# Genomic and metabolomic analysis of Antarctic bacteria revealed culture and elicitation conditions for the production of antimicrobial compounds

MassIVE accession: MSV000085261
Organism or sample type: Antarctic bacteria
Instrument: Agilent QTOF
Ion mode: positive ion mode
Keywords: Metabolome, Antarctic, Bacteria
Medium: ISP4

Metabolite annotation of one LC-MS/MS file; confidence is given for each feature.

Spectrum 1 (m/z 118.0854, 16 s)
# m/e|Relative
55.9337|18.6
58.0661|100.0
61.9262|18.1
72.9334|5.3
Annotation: Ion formula C5H12NO2+; adduct and structure open. Confidence 0.96.
Peaks:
  58.0661 = C3H8N+ (loss of C2H4O2)

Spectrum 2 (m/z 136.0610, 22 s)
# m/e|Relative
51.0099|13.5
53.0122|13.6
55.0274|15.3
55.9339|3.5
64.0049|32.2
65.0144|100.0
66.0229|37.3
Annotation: Ion formula C5H6N5+; adduct and structure open. Confidence 1.00.
Peaks:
  65.0144 = C3HN2+ (loss of C2H5N3)
  55.0274 = C2H3N2+ (loss of C3H3N3)
  53.0122 = C2HN2+ (loss of C3H5N3)

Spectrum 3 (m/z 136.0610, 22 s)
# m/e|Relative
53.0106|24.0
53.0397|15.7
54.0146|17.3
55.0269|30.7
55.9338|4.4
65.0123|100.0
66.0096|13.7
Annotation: Ion formula C5H6N5+; adduct and structure open. Confidence 1.00.
Peaks:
  65.0123 = C3HN2+ (loss of C2H5N3)

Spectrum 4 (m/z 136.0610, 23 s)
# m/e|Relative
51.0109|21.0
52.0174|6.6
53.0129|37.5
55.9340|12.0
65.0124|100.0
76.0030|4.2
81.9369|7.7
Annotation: Ion formula C5H6N5+; adduct and structure open. Confidence 1.00.
Peaks:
  65.0124 = C3HN2+ (loss of C2H5N3)
  53.0129 = C2HN2+ (loss of C3H5N3)
  52.0174 = C3H2N+ (loss of C2H4N4)

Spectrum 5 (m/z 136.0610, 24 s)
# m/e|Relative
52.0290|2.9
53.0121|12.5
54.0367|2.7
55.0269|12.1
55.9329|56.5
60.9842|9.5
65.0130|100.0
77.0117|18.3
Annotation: Ion formula C5H6N5+; adduct and structure open. Confidence 1.00.
Peaks:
  77.0117 = C4HN2+ (loss of CH5N3)
  65.0130 = C3HN2+ (loss of C2H5N3)
  53.0121 = C2HN2+ (loss of C3H5N3)

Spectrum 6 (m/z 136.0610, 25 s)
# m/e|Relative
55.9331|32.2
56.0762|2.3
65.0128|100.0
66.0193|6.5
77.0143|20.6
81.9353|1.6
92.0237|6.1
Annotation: Ion formula C5H6N5+; adduct and structure open. Confidence 1.00.
Peaks:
  92.0237 = C4H2N3+ (loss of CH4N2)
  77.0143 = C4HN2+ (loss of CH5N3)
  65.0128 = C3HN2+ (loss of C2H5N3)

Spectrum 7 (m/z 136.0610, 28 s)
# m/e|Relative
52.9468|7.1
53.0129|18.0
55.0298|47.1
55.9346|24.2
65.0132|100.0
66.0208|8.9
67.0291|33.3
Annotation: Ion formula C5H6N5+; adduct and structure open. Confidence 1.00.
Peaks:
  67.0291 = C3H3N2+ (loss of C2H3N3)
  65.0132 = C3HN2+ (loss of C2H5N3)
  55.0298 = C2H3N2+ (loss of C3H3N3)
  53.0129 = C2HN2+ (loss of C3H5N3)

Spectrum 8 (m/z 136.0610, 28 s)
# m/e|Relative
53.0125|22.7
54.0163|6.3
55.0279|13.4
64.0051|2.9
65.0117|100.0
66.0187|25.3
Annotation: Ion formula C5H6N5+; adduct and structure open. Confidence 1.00.
Peaks:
  65.0117 = C3HN2+ (loss of C2H5N3)
  55.0279 = C2H3N2+ (loss of C3H3N3)
  53.0125 = C2HN2+ (loss of C3H5N3)

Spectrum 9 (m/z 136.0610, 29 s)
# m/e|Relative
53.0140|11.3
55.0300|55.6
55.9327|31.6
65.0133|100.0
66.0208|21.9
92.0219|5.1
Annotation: Ion formula C5H6N5+; adduct and structure open. Confidence 1.00.
Peaks:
  65.0133 = C3HN2+ (loss of C2H5N3)
  55.0300 = C2H3N2+ (loss of C3H3N3)
  53.0140 = C2HN2+ (loss of C3H5N3)

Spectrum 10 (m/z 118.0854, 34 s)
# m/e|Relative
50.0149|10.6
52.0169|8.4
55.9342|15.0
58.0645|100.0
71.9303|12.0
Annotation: Ion formula C5H12NO2+; adduct and structure open. Likely class: Carboxylic acids and derivatives. Confidence 0.97.
Peaks:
  58.0645 = C3H8N+ (loss of C2H4O2)
  52.0169 = C3H2N+ (loss of C2H10O2)

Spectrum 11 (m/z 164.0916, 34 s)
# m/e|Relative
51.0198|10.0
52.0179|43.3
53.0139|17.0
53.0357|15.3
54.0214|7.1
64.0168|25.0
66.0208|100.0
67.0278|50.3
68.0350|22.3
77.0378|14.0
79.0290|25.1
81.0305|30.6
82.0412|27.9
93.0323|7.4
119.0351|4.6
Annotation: Likely formula C7H9N5 ([M+H]+, ion C7H10N5+). Confidence 0.93.
Peaks:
  119.0351 = C5H3N4+ (loss of C2H7N)
  82.0412 = C3H4N3+ (loss of C4H6N2)
  79.0290 = C4H3N2+ (loss of C3H7N3)
  67.0278 = C3H3N2+ (loss of C4H7N3)
  64.0168 = C4H2N+
  53.0139 = C2HN2+
  52.0179 = C3H2N+
Possible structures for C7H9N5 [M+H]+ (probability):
  6-dimethylaminopurine, CN(C)c1ncnc2nc[nH]c12, p=0.26
  N,N-dimethylpurin-4-amine, CN(C)C12N=CN=CC1=NC=N2, p=0.06
  something else, p=0.68

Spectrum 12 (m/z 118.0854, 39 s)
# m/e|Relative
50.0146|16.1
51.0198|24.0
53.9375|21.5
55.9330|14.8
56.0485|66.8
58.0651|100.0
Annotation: Ion formula C5H12NO2+; adduct and structure open. Confidence 0.98.
Peaks:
  58.0651 = C3H8N+ (loss of C2H4O2)
  56.0485 = C3H6N+ (loss of C2H6O2)

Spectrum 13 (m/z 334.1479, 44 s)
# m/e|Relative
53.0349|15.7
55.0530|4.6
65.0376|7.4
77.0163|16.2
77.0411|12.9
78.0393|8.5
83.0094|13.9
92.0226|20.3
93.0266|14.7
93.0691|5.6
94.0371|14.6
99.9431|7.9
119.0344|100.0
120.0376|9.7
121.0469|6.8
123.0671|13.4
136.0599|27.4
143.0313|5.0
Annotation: Unassigned.

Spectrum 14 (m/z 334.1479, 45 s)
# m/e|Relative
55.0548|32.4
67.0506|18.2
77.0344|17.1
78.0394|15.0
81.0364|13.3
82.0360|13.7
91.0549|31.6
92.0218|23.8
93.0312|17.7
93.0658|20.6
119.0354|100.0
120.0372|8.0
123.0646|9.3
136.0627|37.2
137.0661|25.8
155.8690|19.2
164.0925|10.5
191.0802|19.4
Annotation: Unassigned.

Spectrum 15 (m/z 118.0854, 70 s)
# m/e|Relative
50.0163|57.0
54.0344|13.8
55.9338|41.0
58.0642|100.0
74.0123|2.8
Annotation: Ion formula C5H12NO2+; adduct and structure open. Confidence 0.94.
Peaks:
  58.0642 = C3H8N+ (loss of C2H4O2)
  54.0344 = C3H4N+ (loss of C2H8O2)

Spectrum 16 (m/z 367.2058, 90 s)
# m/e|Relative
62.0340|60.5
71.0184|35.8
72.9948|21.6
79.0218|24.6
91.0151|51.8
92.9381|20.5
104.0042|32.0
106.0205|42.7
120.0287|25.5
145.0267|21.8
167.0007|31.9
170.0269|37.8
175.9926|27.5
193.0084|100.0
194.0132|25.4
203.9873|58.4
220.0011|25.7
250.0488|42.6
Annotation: Unassigned.

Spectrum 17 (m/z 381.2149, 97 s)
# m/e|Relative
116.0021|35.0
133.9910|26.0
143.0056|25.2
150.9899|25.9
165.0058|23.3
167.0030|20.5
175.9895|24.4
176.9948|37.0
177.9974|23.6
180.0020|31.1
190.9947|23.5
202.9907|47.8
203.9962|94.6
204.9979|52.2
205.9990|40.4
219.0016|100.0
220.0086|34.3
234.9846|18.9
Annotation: No confident match or formula.

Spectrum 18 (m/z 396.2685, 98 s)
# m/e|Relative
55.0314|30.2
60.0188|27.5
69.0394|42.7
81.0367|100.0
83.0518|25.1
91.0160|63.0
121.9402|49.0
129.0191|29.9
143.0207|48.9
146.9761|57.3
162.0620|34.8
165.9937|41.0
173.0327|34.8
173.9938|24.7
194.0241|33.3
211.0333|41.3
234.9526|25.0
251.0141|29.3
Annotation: Unassigned.

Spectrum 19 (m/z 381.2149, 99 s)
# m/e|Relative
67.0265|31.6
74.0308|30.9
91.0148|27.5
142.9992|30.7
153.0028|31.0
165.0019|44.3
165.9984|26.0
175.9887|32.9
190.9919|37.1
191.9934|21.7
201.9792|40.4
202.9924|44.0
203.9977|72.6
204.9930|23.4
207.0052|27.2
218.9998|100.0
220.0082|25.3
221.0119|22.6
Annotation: Unassigned.

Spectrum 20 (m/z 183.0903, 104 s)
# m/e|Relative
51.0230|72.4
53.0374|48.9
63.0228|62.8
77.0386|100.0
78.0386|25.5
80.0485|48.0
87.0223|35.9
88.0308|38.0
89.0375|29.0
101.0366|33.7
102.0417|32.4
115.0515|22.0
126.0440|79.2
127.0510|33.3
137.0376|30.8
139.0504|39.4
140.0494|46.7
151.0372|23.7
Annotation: Likely formula C12H10N2 ([M+H]+, ion C12H11N2+). Confidence 0.94.
Peaks:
  140.0494 = C10H6N+ (loss of C2H5N)
  89.0375 = C7H5+ (loss of C5H6N2)
  80.0485 = C5H6N+
  77.0386 = C6H5+
  63.0228 = C5H3+
  53.0374 = C4H5+
  51.0230 = C4H3+
Possible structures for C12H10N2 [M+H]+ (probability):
  5,10-dihydrophenazine, c1ccc2c(c1)Nc1ccccc1N2, p=0.15
  something else, p=0.85

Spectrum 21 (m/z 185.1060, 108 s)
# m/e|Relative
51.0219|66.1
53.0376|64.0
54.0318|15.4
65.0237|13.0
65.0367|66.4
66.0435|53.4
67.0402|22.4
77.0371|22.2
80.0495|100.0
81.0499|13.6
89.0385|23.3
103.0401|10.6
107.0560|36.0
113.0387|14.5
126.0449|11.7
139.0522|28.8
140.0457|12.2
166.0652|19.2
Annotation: Likely formula C12H12N2 ([M+H]+, ion C12H13N2+). Confidence 0.96.
Peaks:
  139.0522 = C11H7+ (loss of CH6N2)
  113.0387 = C9H5+ (loss of C3H8N2)
  89.0385 = C7H5+ (loss of C5H8N2)
  80.0495 = C5H6N+
  77.0371 = C6H5+
  65.0367 = C5H5+
  53.0376 = C4H5+
  51.0219 = C4H3+

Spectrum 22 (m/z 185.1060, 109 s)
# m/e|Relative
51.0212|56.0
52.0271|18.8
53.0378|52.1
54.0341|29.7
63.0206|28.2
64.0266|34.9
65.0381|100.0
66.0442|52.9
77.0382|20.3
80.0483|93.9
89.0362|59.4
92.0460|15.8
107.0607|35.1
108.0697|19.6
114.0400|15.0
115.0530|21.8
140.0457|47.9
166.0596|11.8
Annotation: Likely formula C12H12N2 ([M+H]+, ion C12H13N2+). Confidence 0.98.
Peaks:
  115.0530 = C9H7+ (loss of C3H6N2)
  107.0607 = C6H7N2+ (loss of C6H6)
  80.0483 = C5H6N+
  77.0382 = C6H5+
  65.0381 = C5H5+
  54.0341 = C3H4N+
  53.0378 = C4H5+
  51.0212 = C4H3+

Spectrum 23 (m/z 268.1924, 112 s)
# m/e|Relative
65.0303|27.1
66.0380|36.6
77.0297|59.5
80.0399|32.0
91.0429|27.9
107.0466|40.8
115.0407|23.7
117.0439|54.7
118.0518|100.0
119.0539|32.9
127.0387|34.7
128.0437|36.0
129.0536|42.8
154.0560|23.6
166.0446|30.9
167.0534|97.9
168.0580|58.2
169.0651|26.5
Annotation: Unassigned.

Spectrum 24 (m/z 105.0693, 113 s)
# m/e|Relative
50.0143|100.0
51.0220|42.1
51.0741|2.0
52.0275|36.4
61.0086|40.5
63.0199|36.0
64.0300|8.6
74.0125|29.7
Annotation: Ion formula C8H9+; adduct and structure open. Confidence 1.00.
Peaks:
  51.0220 = C4H3+ (loss of C4H6)

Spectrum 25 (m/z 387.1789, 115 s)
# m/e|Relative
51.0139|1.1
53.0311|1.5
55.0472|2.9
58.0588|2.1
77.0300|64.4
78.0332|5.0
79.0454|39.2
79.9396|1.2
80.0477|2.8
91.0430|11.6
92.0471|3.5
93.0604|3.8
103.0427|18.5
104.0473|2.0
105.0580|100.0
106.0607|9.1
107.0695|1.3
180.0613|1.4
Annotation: No annotation.

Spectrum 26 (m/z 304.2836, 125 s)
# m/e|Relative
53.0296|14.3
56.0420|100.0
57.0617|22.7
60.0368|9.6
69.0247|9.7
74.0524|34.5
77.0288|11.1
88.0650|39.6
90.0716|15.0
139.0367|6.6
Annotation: Unknown.

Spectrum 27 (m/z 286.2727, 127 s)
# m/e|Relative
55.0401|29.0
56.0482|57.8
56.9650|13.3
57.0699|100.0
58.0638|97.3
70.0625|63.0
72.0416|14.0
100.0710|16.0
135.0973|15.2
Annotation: Ion formula C17H36NO2+; adduct and structure open. Confidence 1.00.
Peaks:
  58.0638 = C3H8N+
  57.0699 = C4H9+
  56.0482 = C3H6N+

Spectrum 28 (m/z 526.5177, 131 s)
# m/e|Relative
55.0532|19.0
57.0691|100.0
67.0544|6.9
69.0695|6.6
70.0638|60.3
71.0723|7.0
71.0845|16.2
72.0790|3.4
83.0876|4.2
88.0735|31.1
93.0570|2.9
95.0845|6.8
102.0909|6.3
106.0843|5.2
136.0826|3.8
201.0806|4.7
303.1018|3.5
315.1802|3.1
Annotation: Ion formula C33H68NO3+; adduct and structure open. Confidence 0.96.
Peaks:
  95.0845 = C7H11+
  71.0845 = C5H11+
  69.0695 = C5H9+
  67.0544 = C5H7+
  57.0691 = C4H9+
  55.0532 = C4H7+

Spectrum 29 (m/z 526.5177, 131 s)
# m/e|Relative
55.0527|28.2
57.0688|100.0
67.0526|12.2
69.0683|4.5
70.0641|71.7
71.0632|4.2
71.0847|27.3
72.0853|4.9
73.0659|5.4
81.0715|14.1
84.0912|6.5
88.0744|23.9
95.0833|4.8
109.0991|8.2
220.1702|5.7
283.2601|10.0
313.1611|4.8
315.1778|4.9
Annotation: Ion formula C33H68NO3+; adduct and structure open. Confidence 0.96.
Peaks:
  283.2601 = C18H35O2+
  73.0659 = C4H9O+
  71.0847 = C5H11+
  69.0683 = C5H9+
  67.0526 = C5H7+
  57.0688 = C4H9+
  55.0527 = C4H7+
